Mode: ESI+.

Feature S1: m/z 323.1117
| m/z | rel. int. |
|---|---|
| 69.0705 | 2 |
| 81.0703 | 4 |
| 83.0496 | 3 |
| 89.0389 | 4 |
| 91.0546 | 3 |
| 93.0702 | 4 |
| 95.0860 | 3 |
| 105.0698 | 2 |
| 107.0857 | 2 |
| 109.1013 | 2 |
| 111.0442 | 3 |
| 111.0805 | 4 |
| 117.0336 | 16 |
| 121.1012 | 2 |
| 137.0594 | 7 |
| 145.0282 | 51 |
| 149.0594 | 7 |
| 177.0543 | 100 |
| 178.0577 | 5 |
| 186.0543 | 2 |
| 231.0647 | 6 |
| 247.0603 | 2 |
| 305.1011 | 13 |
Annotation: Composition C16H19O7+; not identified further. Class: Cinnamic acids and derivatives. CE 27.5.
Peak assignments: 81.0703 C6H9+; 117.0336 C8H5O+; 137.0594 C8H9O2+; 145.0282 C9H5O2+; 149.0594 C9H9O2+; 177.0543 C10H9O3+; 231.0647 C13H11O4+; 305.1011 C16H17O6+

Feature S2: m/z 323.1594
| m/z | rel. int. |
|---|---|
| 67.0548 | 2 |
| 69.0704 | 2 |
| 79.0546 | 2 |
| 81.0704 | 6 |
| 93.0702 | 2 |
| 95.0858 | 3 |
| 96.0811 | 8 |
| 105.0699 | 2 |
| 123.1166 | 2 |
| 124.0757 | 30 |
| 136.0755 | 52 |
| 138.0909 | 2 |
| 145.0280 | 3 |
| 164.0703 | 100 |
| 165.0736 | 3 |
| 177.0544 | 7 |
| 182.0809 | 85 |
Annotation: Best ion formula, uncertain: C16H23N2O5+. CE 27.5.
Peak assignments: 81.0704 C6H9+; 96.0811 C6H10N+; 124.0757 C7H10NO+; 136.0755 C8H10NO+; 164.0703 C9H10NO2+; 177.0544 C10H9O3+; 182.0809 C9H12NO3+

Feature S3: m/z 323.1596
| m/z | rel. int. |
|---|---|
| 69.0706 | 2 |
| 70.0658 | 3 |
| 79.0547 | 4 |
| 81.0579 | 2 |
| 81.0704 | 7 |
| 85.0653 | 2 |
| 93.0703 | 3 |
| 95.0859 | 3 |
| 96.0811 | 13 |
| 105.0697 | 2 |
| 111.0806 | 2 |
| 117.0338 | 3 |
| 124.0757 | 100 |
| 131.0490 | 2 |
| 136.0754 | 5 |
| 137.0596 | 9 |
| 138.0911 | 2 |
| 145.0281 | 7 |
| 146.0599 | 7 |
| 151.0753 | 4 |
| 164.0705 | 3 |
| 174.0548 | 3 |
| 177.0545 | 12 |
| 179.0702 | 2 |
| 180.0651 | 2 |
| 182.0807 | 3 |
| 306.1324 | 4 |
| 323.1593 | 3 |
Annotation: Best ion formula, uncertain: C16H23N2O5+. CE 27.5.
Peak assignments: 81.0704 C6H9+; 96.0811 C6H10N+; 124.0757 C7H10NO+; 136.0754 C8H10NO+; 137.0596 C8H9O2+; 145.0281 C9H5O2+; 146.0599 C9H8NO+; 151.0753 C9H11O2+; 177.0545 C10H9O3+; 323.1593 C16H23N2O5+ (precursor)

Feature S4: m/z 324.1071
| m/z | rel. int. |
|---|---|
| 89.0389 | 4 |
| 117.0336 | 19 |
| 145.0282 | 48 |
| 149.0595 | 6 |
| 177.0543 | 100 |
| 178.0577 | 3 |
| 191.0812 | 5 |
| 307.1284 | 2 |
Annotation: Composition C15H18NO7+; not identified further. CE 27.5.
Peak assignments: 89.0389 C7H5+; 117.0336 C8H5O+; 145.0282 C9H5O2+; 149.0595 C9H9O2+; 177.0543 C10H9O3+

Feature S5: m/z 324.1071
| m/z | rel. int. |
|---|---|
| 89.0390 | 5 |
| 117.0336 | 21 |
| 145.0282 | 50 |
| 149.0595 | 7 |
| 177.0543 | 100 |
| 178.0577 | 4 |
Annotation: Composition C15H18NO7+; not identified further. CE 27.5.
Peak assignments: 89.0390 C7H5+; 117.0336 C8H5O+; 145.0282 C9H5O2+; 149.0595 C9H9O2+; 177.0543 C10H9O3+

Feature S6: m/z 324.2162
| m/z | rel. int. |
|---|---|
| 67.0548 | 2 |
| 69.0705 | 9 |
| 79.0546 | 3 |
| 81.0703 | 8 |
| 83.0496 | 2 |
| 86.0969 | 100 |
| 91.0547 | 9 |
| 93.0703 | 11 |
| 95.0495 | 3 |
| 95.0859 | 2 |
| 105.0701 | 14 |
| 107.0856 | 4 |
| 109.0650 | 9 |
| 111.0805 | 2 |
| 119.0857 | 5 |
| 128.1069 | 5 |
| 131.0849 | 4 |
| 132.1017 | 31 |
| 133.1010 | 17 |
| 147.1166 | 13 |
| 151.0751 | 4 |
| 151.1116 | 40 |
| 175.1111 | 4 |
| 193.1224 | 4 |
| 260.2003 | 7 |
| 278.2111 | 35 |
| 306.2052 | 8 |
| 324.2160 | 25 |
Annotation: Level 2: JA-L-Ile | C18H29NO4 | [M+H]+ | CCC=CCC1C(=O)CCC1CC(=O)NC(C(=O)O)C(C)CC A positional isomer or stereoisomer could give the same spectrum. Compound class: Organic acids and derivatives / Carboxylic acids and derivatives. CE 27.5.
Peak assignments: 67.0548 C5H7+; 69.0705 C5H9+; 79.0546 C6H7+; 81.0703 C6H9+; 83.0496 C5H7O+; 86.0969 C5H12N+; 91.0547 C7H7+; 93.0703 C7H9+; 95.0495 C6H7O+; 95.0859 C7H11+; 105.0701 C8H9+; 107.0856 C8H11+; 109.0650 C7H9O+; 111.0805 C7H11O+; 119.0857 C9H11+; 128.1069 C7H14NO+; 131.0849 C10H11+; 132.1017 C6H14NO2+; 133.1010 C10H13+; 147.1166 C11H15+; 151.1116 C10H15O+; 175.1111 C12H15O+; 193.1224 C12H17O2+; 260.2003 C17H26NO+; 278.2111 C17H28NO2+; 324.2160 C18H30NO4+ (precursor)

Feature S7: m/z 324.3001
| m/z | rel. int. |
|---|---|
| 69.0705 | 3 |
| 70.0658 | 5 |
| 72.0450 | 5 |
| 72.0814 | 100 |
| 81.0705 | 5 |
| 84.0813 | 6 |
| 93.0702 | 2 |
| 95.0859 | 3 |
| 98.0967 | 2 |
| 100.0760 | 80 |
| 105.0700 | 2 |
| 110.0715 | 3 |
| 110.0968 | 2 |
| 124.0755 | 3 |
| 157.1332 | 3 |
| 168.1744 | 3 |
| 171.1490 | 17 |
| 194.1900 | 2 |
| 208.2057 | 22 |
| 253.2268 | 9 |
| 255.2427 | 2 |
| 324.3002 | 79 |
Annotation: Best ion formula, uncertain: C19H38N3O+. CE 27.5.
Peak assignments: 70.0658 C4H8N+; 72.0450 C3H6NO+; 72.0814 C4H10N+; 81.0705 C6H9+; 84.0813 C5H10N+; 100.0760 C5H10NO+; 171.1490 C9H19N2O+; 208.2057 C14H26N+; 253.2268 C15H29N2O+; 324.3002 C19H38N3O+ (precursor)

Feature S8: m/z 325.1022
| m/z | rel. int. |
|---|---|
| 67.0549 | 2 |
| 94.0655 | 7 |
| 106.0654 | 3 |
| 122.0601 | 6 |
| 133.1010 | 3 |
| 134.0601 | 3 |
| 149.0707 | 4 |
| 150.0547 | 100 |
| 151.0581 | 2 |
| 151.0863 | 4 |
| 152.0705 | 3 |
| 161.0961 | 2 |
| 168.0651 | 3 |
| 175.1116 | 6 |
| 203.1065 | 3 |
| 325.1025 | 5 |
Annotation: Composition C14H17N2O7+; not identified further. CE 27.5.
Peak assignments: 94.0655 C6H8N+; 122.0601 C7H8NO+; 150.0547 C8H8NO2+; 175.1116 C12H15O+; 325.1025 C14H17N2O7+ (precursor)

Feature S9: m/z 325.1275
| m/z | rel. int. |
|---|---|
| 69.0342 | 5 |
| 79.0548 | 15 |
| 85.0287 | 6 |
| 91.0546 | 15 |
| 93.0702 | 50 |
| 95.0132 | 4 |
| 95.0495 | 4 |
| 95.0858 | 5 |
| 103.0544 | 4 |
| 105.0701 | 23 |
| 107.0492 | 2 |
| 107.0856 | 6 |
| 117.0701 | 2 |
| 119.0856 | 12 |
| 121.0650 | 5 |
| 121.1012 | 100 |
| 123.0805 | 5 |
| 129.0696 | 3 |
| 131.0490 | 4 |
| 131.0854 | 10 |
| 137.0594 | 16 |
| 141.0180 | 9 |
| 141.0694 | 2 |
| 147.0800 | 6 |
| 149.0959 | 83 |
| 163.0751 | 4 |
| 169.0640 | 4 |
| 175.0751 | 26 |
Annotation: Best ion formula, uncertain: C16H21O7+. CE 27.5.
Peak assignments: 69.0342 C4H5O+; 79.0548 C6H7+; 85.0287 C4H5O2+; 91.0546 C7H7+; 93.0702 C7H9+; 95.0858 C7H11+; 105.0701 C8H9+; 107.0856 C8H11+; 119.0856 C9H11+; 121.0650 C8H9O+; 121.1012 C9H13+; 123.0805 C8H11O+; 131.0854 C10H11+; 137.0594 C8H9O2+; 141.0180 C6H5O4+; 147.0800 C10H11O+; 149.0959 C10H13O+; 163.0751 C10H11O2+; 169.0640 C12H9O+; 175.0751 C11H11O2+

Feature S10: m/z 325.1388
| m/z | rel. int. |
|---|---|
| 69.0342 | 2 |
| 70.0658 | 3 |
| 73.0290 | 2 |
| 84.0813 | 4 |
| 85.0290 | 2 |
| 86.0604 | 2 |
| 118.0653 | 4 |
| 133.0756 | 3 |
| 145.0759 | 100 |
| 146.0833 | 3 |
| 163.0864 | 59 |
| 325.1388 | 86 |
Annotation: Likely formula C15H20N2O6 ([M+H]+, ion C15H21N2O6+). Class: Organooxygen compounds. CE 27.5.
Peak assignments: 84.0813 C5H10N+; 145.0759 C9H9N2+; 163.0864 C9H11N2O+; 325.1388 C15H21N2O6+ (precursor)
Chance of each structure for C15H20N2O6 [M+H]+: Cc1ccc2nc(COC3OC(CO)C(O)C(O)C3O)[nH]c2c1 (in silico) 14%; something else 86%

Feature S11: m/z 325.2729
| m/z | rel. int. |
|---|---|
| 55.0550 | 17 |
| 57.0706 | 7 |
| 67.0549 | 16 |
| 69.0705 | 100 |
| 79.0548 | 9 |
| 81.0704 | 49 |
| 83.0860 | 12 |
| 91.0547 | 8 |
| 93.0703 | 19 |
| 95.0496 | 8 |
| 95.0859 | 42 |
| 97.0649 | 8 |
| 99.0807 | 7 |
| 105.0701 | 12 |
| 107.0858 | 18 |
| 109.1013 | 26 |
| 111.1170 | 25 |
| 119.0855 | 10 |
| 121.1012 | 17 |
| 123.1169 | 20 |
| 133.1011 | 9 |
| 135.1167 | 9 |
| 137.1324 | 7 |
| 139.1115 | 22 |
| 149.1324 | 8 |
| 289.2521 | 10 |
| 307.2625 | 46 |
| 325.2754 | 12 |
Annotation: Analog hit: FA 18:1;O2 | [M+H-H2O]+ | delta +28.0313 | +C2H4. That gives C20H37O3+. Most simply C2H4 more (chain two carbons longer, or two methyls), position undetermined. The formula is firmer than the structure. CE 27.5.
Peak assignments: 55.0550 C4H7+; 57.0706 C4H9+; 67.0549 C5H7+; 69.0705 C5H9+; 79.0548 C6H7+; 81.0704 C6H9+; 83.0860 C6H11+; 91.0547 C7H7+; 93.0703 C7H9+; 95.0859 C7H11+; 97.0649 C6H9O+; 99.0807 C6H11O+; 105.0701 C8H9+; 107.0858 C8H11+; 109.1013 C8H13+; 111.1170 C8H15+; 119.0855 C9H11+; 121.1012 C9H13+; 123.1169 C9H15+; 133.1011 C10H13+; 135.1167 C10H15+; 137.1324 C10H17+; 139.1115 C9H15O+; 149.1324 C11H17+; 289.2521 C20H33O+; 307.2625 C20H35O2+; 325.2754 C20H37O3+ (precursor)

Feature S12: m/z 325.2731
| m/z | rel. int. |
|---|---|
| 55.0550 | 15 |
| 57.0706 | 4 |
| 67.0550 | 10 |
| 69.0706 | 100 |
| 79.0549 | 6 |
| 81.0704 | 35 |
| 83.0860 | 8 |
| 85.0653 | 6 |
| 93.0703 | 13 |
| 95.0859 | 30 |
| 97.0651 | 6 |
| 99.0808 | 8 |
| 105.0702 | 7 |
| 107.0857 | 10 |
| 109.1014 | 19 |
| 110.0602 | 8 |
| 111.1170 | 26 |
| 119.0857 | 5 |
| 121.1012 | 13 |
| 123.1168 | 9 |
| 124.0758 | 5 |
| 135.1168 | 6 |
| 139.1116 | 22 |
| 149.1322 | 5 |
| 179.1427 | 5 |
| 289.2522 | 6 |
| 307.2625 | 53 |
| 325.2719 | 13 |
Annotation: Composition C20H37O3+; not identified further. CE 27.5.
Peak assignments: 55.0550 C4H7+; 57.0706 C4H9+; 67.0550 C5H7+; 69.0706 C5H9+; 79.0549 C6H7+; 81.0704 C6H9+; 83.0860 C6H11+; 85.0653 C5H9O+; 93.0703 C7H9+; 95.0859 C7H11+; 97.0651 C6H9O+; 99.0808 C6H11O+; 105.0702 C8H9+; 107.0857 C8H11+; 109.1014 C8H13+; 111.1170 C8H15+; 119.0857 C9H11+; 121.1012 C9H13+; 123.1168 C9H15+; 135.1168 C10H15+; 139.1116 C9H15O+; 149.1322 C11H17+; 179.1427 C12H19O+; 289.2522 C20H33O+; 307.2625 C20H35O2+; 325.2719 C20H37O3+ (precursor)

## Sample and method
Study organism: Pithecellobium dulce
Mass spectrometer: Q Exactive
Project: Reference metabolome of Pithecellobium dulce, several tissues, redundant spectra removed
